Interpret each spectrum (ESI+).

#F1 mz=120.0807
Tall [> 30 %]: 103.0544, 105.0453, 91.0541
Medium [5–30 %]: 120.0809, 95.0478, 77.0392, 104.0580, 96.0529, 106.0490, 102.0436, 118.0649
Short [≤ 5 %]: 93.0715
Ion formula C8H10N+; adduct and structure open. Possibly formed in the source. (p = 1.00). tR 30 s.
Assigned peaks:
- 77.0392 C6H5+
- 91.0541 C7H7+
- 103.0544 C8H7+
- 120.0809 C8H10N+ (precursor)

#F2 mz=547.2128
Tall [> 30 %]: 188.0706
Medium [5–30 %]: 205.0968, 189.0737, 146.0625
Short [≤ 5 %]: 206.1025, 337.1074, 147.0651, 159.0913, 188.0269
Unknown. tR 55 s.

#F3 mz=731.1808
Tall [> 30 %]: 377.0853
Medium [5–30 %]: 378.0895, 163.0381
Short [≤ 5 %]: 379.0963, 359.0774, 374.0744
Ion formula C32H36NaO18+; adduct and structure open. (p = 1.00). tR 126 s.
Assigned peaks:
- 163.0381 C9H7O3+

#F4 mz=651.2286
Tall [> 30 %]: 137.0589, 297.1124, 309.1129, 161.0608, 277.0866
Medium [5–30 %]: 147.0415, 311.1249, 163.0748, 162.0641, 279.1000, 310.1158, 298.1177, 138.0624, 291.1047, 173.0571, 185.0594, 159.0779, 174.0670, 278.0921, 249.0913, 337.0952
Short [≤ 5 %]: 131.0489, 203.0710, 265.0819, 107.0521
Ion formula C31H39O15+; adduct and structure open. (p = 0.98). tR 187 s.
Assigned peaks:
- 131.0489 C9H7O+
- 137.0589 C8H9O2+
- 163.0748 C10H11O2+
- 185.0594 C12H9O2+
- 203.0710 C12H11O3+
- 249.0913 C17H13O2+
- 277.0866 C18H13O3+
- 297.1124 C18H17O4+
- 309.1129 C19H17O4+

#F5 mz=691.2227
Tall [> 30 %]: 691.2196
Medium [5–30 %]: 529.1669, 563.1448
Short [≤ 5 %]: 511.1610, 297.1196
Ion formula C31H40NaO16+; adduct and structure open. (p = 0.96). tR 187 s.
Assigned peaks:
- 511.1610 C18H32NaO15+
- 529.1669 C25H30NaO11+
- 691.2196 C31H40NaO16+ (precursor)

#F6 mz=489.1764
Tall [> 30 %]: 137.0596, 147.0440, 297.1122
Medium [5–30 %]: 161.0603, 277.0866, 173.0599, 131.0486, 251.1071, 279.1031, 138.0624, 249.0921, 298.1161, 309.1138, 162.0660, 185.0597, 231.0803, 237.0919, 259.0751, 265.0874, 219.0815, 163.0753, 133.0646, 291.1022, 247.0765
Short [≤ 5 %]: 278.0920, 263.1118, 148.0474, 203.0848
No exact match. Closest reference: Dehydrodiconiferyl alcohol 4-O-beta-D-glucopyranoside, COc1cc(C2Oc3c(OC)cc(C=CCO)cc3C2CO)ccc1OC1OC(CO)C(O)C(O)C1O ([M+H-H2O]+ 503.1912), shifted by -14.0157 (-CH2). (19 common, 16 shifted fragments) That gives C25H29O10+. The scaffold is a hypothesis. tR 195 s.
Assigned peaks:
- 131.0486 C9H7O+
- 133.0646 C9H9O+
- 137.0596 C8H9O2+
- 147.0440 C9H7O2+
- 161.0603 C10H9O2+
- 173.0599 C11H9O2+
- 185.0597 C12H9O2+
- 203.0848 C16H11+
- 231.0803 C17H11O+
- 237.0919 C16H13O2+
- 249.0921 C17H13O2+
- 251.1071 C17H15O2+
- 259.0751 C18H11O2+
- 277.0866 C18H13O3+
- 291.1022 C19H15O3+
- 297.1122 C18H17O4+

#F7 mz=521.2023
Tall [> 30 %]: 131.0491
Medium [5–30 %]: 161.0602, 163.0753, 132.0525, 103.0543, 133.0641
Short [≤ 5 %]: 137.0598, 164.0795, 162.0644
Ion formula C26H33O11+; adduct and structure open. (p = 1.00). tR 197 s.
Assigned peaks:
- 103.0543 C8H7+
- 131.0491 C9H7O+
- 133.0641 C9H9O+
- 137.0598 C8H9O2+
- 161.0602 C10H9O2+
- 163.0753 C10H11O2+

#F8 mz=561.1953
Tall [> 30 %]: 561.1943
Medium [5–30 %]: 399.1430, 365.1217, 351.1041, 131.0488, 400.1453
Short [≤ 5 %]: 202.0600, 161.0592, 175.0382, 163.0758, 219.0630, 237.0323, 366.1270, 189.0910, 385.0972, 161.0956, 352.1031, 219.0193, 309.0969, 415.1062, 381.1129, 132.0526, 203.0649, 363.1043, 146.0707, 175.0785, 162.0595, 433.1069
Likely formula C26H34O12 ([M+Na]+, ion C26H34NaO12+). (p = 0.95). tR 197 s.
Assigned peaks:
- 131.0488 C9H7O+
- 161.0592 C10H9O2+
- 161.0956 C11H13O+
- 163.0758 C10H11O2+
- 175.0382 C10H7O3+
- 189.0910 C12H13O2+
- 202.0600 C10H11NaO3+•
- 219.0630 C10H12NaO4+
- 309.0969 C15H17O7+
- 351.1041 C15H20NaO8+
- 561.1943 C26H34NaO12+ (precursor)
Structure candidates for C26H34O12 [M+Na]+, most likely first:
- Citrusin A, COc1cc(C=CCO)ccc1OC(CO)C(O)c1ccc(OC2OC(CO)C(O)C(O)C2O)c(OC)c1 (45%)
- COc1cc(C(O)C(COC2OC(CO)C(O)C(O)C2O)Oc2ccc(C=CCO)cc2OC)ccc1O (4%)
- COc1ccc(C=CCO)cc1OC(CO)C(O)c1ccc(OC2OC(CO)C(O)C(O)C2O)c(OC)c1 (3%)
- other (48%)

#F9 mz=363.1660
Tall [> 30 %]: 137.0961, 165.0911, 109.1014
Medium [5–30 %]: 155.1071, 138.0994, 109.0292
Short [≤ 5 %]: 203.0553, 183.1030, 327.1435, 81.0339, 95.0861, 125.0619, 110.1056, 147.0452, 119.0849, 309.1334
Ion formula C16H27O9+; adduct and structure open. (p = 0.98). tR 205 s.
Assigned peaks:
- 109.0292 C6H5O2+
- 109.1014 C8H13+
- 137.0961 C9H13O+
- 155.1071 C9H15O2+
- 165.0911 C10H13O2+
- 203.0553 C8H11O6+

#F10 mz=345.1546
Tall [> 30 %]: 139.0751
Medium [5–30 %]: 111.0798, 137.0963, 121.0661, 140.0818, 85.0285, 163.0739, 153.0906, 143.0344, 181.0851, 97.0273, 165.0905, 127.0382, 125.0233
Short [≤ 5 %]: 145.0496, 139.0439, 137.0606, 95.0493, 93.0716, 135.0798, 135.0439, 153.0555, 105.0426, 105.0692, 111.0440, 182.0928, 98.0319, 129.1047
Ion formula C16H25O8+; adduct and structure open. (p = 0.92). tR 207 s.
Assigned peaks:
- 85.0285 C4H5O2+
- 95.0493 C6H7O+
- 111.0798 C7H11O+
- 125.0233 C6H5O3+
- 127.0382 C6H7O3+
- 135.0798 C9H11O+
- 137.0606 C8H9O2+
- 137.0963 C9H13O+
- 139.0751 C8H11O2+
- 143.0344 C6H7O4+
- 145.0496 C6H9O4+
- 153.0906 C9H13O2+
- 165.0905 C10H13O2+
- 181.0851 C10H13O3+

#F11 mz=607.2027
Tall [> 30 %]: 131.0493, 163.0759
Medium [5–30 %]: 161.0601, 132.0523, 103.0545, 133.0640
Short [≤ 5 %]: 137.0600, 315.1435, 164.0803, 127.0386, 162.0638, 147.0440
Ion formula C29H35O14+; adduct and structure open. (p = 1.00). tR 215 s.
Assigned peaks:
- 103.0545 C8H7+
- 131.0493 C9H7O+
- 133.0640 C9H9O+
- 137.0600 C8H9O2+
- 161.0601 C10H9O2+
- 163.0759 C10H11O2+
- 315.1435 C15H23O7+

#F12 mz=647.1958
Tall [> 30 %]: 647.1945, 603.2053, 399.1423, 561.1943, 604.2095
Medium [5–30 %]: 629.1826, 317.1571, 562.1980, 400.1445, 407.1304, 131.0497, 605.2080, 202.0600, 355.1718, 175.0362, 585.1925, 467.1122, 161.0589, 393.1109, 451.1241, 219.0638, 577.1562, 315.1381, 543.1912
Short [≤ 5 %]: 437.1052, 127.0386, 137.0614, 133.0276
Likely formula C29H36O15 ([M+Na]+, ion C29H36NaO15+). (p = 0.96). tR 216 s.
Assigned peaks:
- 131.0497 C9H7O+
- 161.0589 C10H9O2+
- 175.0362 C8H8NaO3+
- 315.1381 C22H19O2+
- 317.1571 C13H26NaO7+
- 355.1718 C16H28NaO7+
- 407.1304 C18H24NaO9+
- 437.1052 C18H22NaO11+
- 451.1241 C21H23O11+
- 561.1943 C26H34NaO12+
- 577.1562 C27H29O14+
- 585.1925 C28H34NaO12+
- 603.2053 C28H36NaO13+
- 629.1826 C29H34NaO14+
- 647.1945 C29H36NaO15+ (precursor)
Structure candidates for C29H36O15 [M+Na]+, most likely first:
- COc1cc(C=CCO)ccc1OC(CO)C(O)c1ccc(OC2OC(COC(=O)CC(=O)O)C(O)C(O)C2O)c(OC)c1 (in silico) (14%)
- other (86%)

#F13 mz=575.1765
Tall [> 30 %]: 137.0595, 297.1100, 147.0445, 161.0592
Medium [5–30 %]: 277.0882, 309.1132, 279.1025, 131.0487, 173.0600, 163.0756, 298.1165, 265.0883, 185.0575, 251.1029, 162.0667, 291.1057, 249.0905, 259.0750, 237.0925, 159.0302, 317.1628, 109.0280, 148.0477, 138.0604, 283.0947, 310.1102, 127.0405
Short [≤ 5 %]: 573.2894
Ion formula C28H31O13+; adduct and structure open. (p = 0.95). tR 217 s.
Assigned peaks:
- 109.0280 C6H5O2+
- 131.0487 C9H7O+
- 137.0595 C8H9O2+
- 147.0445 C9H7O2+
- 161.0592 C10H9O2+
- 163.0756 C10H11O2+
- 173.0600 C11H9O2+
- 249.0905 C17H13O2+
- 259.0750 C18H11O2+
- 279.1025 C18H15O3+
- 309.1132 C19H17O4+

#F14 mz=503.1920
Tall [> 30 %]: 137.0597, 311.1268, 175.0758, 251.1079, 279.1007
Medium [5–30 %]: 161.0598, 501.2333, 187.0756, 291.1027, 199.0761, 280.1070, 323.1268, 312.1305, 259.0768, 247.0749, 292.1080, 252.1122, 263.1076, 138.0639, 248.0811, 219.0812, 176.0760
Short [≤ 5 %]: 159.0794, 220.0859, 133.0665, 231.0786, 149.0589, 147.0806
[M+H-H2O]+, C26H32O11, COc1cc(C2Oc3c(OC)cc(C=CCO)cc3C2CO)ccc1OC1OC(CO)C(O)C(O)C1O, Dehydrodiconiferyl alcohol 4-O-beta-D-glucopyranoside [level 2] Stereochemistry is not determined. tR 227 s.
Assigned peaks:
- 137.0597 C8H9O2+
- 147.0806 C10H11O+
- 161.0598 C10H9O2+
- 175.0758 C11H11O2+
- 187.0756 C12H11O2+
- 199.0761 C13H11O2+
- 219.0812 C16H11O+
- 247.0749 C17H11O2+
- 263.1076 C18H15O2+
- 279.1007 C18H15O3+
- 291.1027 C19H15O3+
- 311.1268 C19H19O4+
- 323.1268 C20H19O4+

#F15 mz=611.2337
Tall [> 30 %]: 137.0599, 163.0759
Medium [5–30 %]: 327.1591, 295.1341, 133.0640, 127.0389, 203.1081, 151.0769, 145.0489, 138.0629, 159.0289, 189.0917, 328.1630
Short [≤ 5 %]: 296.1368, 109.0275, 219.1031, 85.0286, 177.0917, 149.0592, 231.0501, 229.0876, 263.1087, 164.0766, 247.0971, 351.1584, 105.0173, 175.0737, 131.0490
Likely formula C29H38O14 ([M+H]+, ion C29H39O14+). (p = 0.94). tR 235 s.
Assigned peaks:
- 85.0286 C4H5O2+
- 109.0275 C6H5O2+
- 127.0389 C6H7O3+
- 133.0640 C9H9O+
- 137.0599 C8H9O2+
- 145.0489 C6H9O4+
- 159.0289 C6H7O5+
- 163.0759 C10H11O2+
- 189.0917 C12H13O2+
- 295.1341 C19H19O3+
- 327.1591 C20H23O4+
Structure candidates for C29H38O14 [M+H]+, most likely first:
- COc1cc(CC(CO)C(COC2OC(COC(=O)CC(=O)O)C(O)C(O)C2O)Cc2ccc(O)c(OC)c2)ccc1O (in silico) (18%)
- other (82%)

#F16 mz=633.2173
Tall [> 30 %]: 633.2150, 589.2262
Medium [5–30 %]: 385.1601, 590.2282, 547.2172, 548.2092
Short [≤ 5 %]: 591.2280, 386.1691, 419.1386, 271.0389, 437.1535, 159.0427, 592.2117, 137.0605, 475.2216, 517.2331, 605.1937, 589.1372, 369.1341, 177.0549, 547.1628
Likely formula C29H38O14 ([M+Na]+, ion C29H38NaO14+). (p = 0.94). tR 235 s.
Assigned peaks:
- 419.1386 C14H27O14+
- 548.2092 C24H36O14+•
- 589.2262 C28H38NaO12+
- 633.2150 C29H38NaO14+ (precursor)
Structure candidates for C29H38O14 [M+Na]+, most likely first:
- COc1cc(CC(CO)C(CO)Cc2ccc(OC3OC(COC(=O)CC(=O)O)C(O)C(O)C3O)c(OC)c2)ccc1O (in silico) (12%)
- other (88%)

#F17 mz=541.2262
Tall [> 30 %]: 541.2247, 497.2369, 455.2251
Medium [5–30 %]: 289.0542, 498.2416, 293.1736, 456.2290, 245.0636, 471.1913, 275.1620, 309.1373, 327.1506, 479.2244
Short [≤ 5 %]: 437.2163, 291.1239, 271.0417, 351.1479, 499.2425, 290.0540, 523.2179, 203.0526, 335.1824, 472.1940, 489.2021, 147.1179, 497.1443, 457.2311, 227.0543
Likely formula C24H38O12 ([M+Na]+, ion C24H38NaO12+). (p = 0.90). tR 250 s.
Assigned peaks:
- 245.0636 C8H14NaO7+
- 271.0417 C9H12NaO8+
- 275.1620 C15H24NaO3+
- 291.1239 C16H19O5+
- 455.2251 C21H36NaO9+
- 479.2244 C23H36NaO9+
- 497.2369 C23H38NaO10+
- 541.2247 C24H38NaO12+ (precursor)

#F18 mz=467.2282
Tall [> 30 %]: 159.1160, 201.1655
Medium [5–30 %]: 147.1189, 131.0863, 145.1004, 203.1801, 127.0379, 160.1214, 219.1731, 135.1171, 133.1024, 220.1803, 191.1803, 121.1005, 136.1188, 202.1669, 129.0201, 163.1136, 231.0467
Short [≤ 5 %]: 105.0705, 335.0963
Ion formula C24H35O9+; adduct and structure open. This ion alone may not settle the call. (p = 0.97). tR 254 s.
Assigned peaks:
- 105.0705 C8H9+
- 121.1005 C9H13+
- 131.0863 C10H11+
- 135.1171 C10H15+
- 145.1004 C11H13+
- 159.1160 C12H15+
- 191.1803 C14H23+
- 203.1801 C15H23+

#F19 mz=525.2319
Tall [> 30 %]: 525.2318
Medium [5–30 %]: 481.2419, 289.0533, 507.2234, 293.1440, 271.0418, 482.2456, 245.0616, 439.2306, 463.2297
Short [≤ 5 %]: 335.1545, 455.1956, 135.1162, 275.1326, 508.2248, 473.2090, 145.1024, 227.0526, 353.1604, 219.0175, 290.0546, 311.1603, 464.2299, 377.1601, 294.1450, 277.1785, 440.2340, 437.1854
Ion formula C24H38NaO11+; adduct and structure open. (p = 0.94). tR 261 s.
Assigned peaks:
- 135.1162 C10H15+
- 227.0526 C8H12NaO6+
- 271.0418 C9H12NaO8+
- 289.0533 C9H14NaO9+
- 311.1603 C18H24NaO3+
- 353.1604 C18H25O7+
- 439.2306 C21H36NaO8+
- 463.2297 C23H36NaO8+
- 481.2419 C23H38NaO9+
- 525.2318 C24H38NaO11+ (precursor)

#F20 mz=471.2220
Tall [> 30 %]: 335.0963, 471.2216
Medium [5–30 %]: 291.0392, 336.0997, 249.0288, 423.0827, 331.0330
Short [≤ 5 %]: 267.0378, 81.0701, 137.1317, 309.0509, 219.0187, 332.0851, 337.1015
Likely formula C21H36O10 ([M+Na]+, ion C21H36NaO10+). (p = 0.93). tR 263 s.
Assigned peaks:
- 81.0701 C6H9+
- 471.2216 C21H36NaO10+ (precursor)

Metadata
Source given for the study: food metagenome
Mass spectrometer: maXis
This injection: method: C18 reverse phase UHPLC, ESI positive, Bruker maXis impact HD; extract: ethanol-water (19:1); food category: food_source_plant; setting: solid material, frozen; material: Carrots_raw
Dataset: GFOP - Food - Beverage - Data set 1
Accession: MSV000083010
